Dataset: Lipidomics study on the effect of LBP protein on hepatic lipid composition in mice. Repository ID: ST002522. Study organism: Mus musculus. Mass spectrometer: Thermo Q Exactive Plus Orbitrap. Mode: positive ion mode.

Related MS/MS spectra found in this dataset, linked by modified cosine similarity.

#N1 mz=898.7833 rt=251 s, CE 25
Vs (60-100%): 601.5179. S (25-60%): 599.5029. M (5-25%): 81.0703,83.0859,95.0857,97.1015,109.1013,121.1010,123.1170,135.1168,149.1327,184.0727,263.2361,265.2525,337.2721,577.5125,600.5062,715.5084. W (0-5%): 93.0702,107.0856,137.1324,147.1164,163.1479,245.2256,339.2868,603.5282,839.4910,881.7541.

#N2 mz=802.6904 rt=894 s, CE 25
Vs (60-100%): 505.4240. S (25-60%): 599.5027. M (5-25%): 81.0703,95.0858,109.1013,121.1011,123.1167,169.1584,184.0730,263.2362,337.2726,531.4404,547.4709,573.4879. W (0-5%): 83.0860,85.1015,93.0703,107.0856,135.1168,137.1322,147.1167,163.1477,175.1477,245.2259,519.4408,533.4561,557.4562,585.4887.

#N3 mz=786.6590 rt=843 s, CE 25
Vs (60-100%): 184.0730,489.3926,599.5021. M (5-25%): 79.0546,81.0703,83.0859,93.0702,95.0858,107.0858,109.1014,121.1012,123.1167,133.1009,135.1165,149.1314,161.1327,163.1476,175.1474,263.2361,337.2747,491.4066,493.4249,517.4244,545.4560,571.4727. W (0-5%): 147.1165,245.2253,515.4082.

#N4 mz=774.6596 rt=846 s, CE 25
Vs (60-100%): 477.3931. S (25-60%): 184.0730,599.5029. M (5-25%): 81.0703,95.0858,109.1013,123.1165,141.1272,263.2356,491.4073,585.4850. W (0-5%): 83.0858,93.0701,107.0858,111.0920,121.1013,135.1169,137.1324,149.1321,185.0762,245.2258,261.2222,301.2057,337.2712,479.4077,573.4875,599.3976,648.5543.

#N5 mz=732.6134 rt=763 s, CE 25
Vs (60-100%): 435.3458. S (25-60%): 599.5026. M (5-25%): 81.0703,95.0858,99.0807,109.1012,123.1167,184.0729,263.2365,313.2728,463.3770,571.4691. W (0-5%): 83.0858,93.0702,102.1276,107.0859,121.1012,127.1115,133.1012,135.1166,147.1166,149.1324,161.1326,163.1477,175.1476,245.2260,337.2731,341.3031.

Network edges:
N5 to N3: +54.0455, +C4H6
N5 to N1: +166.1698, +C12H22
N5 to N2: +70.0770, +C5H10
N5 to N4: +42.0462, +C3H6

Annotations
N5: Peaks explained: 599.5026 C39H67O4+, 463.3770 C29H51O4+, 435.3458 C27H47O4+, 99.0807 C6H11O+. [M+NH4]+ of TG 42:4, C45H78O6 (rule-based lipid annotation).
N3: Fragment formulas: 599.5021 C39H67O4+, 489.3926 C31H53O4+, 95.0858 C7H11+, 81.0703 C6H9+. [M+NH4]+ of TG 46:5, C49H84O6 (rule-based lipid annotation).
N1: Lipid: TG 54:5 (C57H100O6, [M+NH4]+). Sum composition; the individual chains are not resolved.
N2: Fragment formulas: 599.5027 C39H67O4+, 505.4240 C32H57O4+, 95.0858 C7H11+. [M+NH4]+ of TG 47:4, C50H88O6 (rule-based lipid annotation). Only the total of carbons and double bonds is known.
N4: Lipid: TG 45:4 (C48H84O6, [M+NH4]+).
